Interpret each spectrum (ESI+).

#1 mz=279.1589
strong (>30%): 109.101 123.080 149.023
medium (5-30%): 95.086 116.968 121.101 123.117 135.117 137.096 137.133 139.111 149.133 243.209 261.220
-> Likely formula C16H22O4 ([M+H]+, ion C16H23O4+). (p = 0.94). It comes off at 4684 s.
Annotated peaks: m/z 95.086 C7H11+; m/z 109.101 C8H13+; m/z 121.101 C9H13+; m/z 123.080 C8H11O+; m/z 123.117 C9H15+; m/z 135.117 C10H15+; m/z 137.096 C9H13O+; m/z 137.133 C10H17+; m/z 139.111 C9H15O+; m/z 149.023 C8H5O3+; m/z 149.133 C11H17+
Candidates for C16H22O4 [M+H]+, with the chance of each: Dibutyl phthalate, CCCCOC(=O)c1ccccc1C(=O)OCCCC (0.16); not listed (0.84)

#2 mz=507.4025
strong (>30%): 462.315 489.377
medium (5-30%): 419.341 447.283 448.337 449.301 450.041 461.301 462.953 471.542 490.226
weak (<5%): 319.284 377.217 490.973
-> No annotation. It comes off at 4773 s.

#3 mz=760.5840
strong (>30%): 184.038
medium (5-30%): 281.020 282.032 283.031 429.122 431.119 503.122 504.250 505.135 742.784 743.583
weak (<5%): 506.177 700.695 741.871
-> Composition C42H83NO8P+; not identified further. (p = 0.98). It comes off at 5177 s.
Annotated peaks: m/z 184.038 C4H11NO5P+

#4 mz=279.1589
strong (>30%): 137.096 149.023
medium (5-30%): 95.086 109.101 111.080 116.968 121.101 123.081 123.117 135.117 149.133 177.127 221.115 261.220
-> Composition C16H23O4+; not identified further. (p = 1.00). It comes off at 5129 s.
Annotated peaks: m/z 95.086 C7H11+; m/z 109.101 C8H13+; m/z 111.080 C7H11O+; m/z 121.101 C9H13+; m/z 123.081 C8H11O+; m/z 123.117 C9H15+; m/z 135.117 C10H15+; m/z 137.096 C9H13O+; m/z 149.023 C8H5O3+; m/z 149.133 C11H17+; m/z 177.127 C12H17O+

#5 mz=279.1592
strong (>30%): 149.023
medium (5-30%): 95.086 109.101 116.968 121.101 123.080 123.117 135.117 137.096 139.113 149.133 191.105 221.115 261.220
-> Composition C16H23O4+; not identified further. Class: Benzene and substituted derivatives. (p = 1.00). It comes off at 5252 s.
Annotated peaks: m/z 95.086 C7H11+; m/z 109.101 C8H13+; m/z 121.101 C9H13+; m/z 123.080 C8H11O+; m/z 123.117 C9H15+; m/z 135.117 C10H15+; m/z 137.096 C9H13O+; m/z 139.113 C9H15O+; m/z 149.023 C8H5O3+; m/z 149.133 C11H17+
Candidates for C16H22O4 [M+H]+, with the chance of each: Dibutyl phthalate, CCCCOC(=O)c1ccccc1C(=O)OCCCC (0.30); Octyl hydrogen phthalate, CCCCCCCCOC(=O)c1ccccc1C(=O)O (0.04); Diisobutyl phthalate, CC(C)COC(=O)c1ccccc1C(=O)OCC(C)C (0.04); MEHP, CCCCC(CC)COC(=O)c1ccccc1C(=O)O (0.04); not listed (0.58)

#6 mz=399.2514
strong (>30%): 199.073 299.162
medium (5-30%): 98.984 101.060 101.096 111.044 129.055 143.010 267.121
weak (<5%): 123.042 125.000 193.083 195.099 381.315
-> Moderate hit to Tri(butoxyethyl)phosphate, CCCCOCCOP(=O)(OCCOCCCC)OCCOCCCC; C18H39O7P as [M+H]+. The formula is firmer than the structure. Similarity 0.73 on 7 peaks. It comes off at 5117 s.
Annotated peaks: m/z 98.984 H4O4P+; m/z 101.096 C6H13O+; m/z 125.000 C2H6O4P+; m/z 143.010 C2H8O5P+; m/z 199.073 C6H16O5P+; m/z 299.162 C12H28O6P+

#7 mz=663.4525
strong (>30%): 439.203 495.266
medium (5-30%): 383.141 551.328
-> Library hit: Tris(2,4-di-tert-butylphenyl)phosphate; C42H63O4P; [M+H]+; CC(C)(C)c1ccc(OP(=O)(Oc2ccc(C(C)(C)C)cc2C(C)(C)C)Oc2ccc(C(C)(C)C)cc2C(C)(C)C)c(C(C)(C)C)c1. It comes off at 4763 s.
Annotated peaks: m/z 383.141 C22H24O4P+; m/z 439.203 C26H32O4P+; m/z 495.266 C30H40O4P+; m/z 551.328 C34H48O4P+

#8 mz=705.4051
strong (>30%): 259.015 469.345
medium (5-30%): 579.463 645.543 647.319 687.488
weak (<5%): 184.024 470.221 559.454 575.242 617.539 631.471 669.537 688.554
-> Unassigned. It comes off at 5255 s.

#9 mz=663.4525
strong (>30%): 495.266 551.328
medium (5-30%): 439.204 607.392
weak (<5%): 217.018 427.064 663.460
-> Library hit: Tris(2,4-di-tert-butylphenyl)phosphate; C42H63O4P; [M+H]+; CC(C)(C)c1ccc(OP(=O)(Oc2ccc(C(C)(C)C)cc2C(C)(C)C)Oc2ccc(C(C)(C)C)cc2C(C)(C)C)c(C(C)(C)C)c1. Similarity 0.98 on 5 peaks. It comes off at 5320 s.
Annotated peaks: m/z 439.204 C26H32O4P+; m/z 495.266 C30H40O4P+; m/z 551.328 C34H48O4P+; m/z 607.392 C38H56O4P+ (C4H8 lost); m/z 663.460 C42H64O4P+ (precursor)

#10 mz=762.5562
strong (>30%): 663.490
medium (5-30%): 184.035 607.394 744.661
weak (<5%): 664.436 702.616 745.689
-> No annotation. It comes off at 4697 s.

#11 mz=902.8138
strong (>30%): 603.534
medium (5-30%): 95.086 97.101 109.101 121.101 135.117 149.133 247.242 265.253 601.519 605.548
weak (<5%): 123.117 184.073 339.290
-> Lipid: TG 54:3 (C57H104O6, [M+NH4]+). It comes off at 4652 s.
Annotated peaks: m/z 95.086 C7H11+; m/z 97.101 C7H13+; m/z 109.101 C8H13+; m/z 121.101 C9H13+; m/z 123.117 C9H15+; m/z 135.117 C10H15+; m/z 149.133 C11H17+; m/z 247.242 C18H31+; m/z 265.253 C18H33O+; m/z 601.519 C39H69O4+; m/z 603.534 C39H71O4+; m/z 605.548 C39H73O4+

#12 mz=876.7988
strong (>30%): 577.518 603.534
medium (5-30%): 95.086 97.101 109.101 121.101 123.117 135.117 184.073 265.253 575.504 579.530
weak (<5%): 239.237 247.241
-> Lipid: TG 52:2 (C55H102O6, [M+NH4]+). It comes off at 4650 s.
Annotated peaks: m/z 95.086 C7H11+; m/z 97.101 C7H13+; m/z 109.101 C8H13+; m/z 121.101 C9H13+; m/z 123.117 C9H15+; m/z 135.117 C10H15+; m/z 239.237 C16H31O+; m/z 265.253 C18H33O+; m/z 575.504 C37H67O4+; m/z 577.518 C37H69O4+; m/z 603.534 C39H71O4+

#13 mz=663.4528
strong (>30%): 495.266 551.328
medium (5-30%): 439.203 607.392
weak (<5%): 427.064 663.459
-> [M+H]+, C42H63O4P, CC(C)(C)c1ccc(OP(=O)(Oc2ccc(C(C)(C)C)cc2C(C)(C)C)Oc2ccc(C(C)(C)C)cc2C(C)(C)C)c(C(C)(C)C)c1, Tris(2,4-di-tert-butylphenyl)phosphate [level 2] Stereochemistry is not determined. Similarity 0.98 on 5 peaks. It comes off at 5073 s.
Annotated peaks: m/z 439.203 C26H32O4P+; m/z 495.266 C30H40O4P+; m/z 551.328 C34H48O4P+; m/z 607.392 C38H56O4P+ (C4H8 lost); m/z 663.459 C42H64O4P+ (precursor)

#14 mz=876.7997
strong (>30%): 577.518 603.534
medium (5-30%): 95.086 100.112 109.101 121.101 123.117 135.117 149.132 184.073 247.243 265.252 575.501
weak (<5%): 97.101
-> triacylglycerol; TG 52:2; C55H102O6; [M+NH4]+. It comes off at 4727 s.
Annotated peaks: m/z 95.086 C7H11+; m/z 97.101 C7H13+; m/z 100.112 C6H14N+; m/z 109.101 C8H13+; m/z 121.101 C9H13+; m/z 123.117 C9H15+; m/z 135.117 C10H15+; m/z 149.132 C11H17+; m/z 247.243 C18H31+; m/z 265.252 C18H33O+; m/z 577.518 C37H69O4+; m/z 603.534 C39H71O4+

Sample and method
Sample origin: Mus musculus
MS platform: LTQ Orbitrap Velos Pro
Sample metadata: material: lung; method: lipidomics LC-MS/MS positive mode, LTQ Orbitrap Velos Pro; time: 4 days
Project: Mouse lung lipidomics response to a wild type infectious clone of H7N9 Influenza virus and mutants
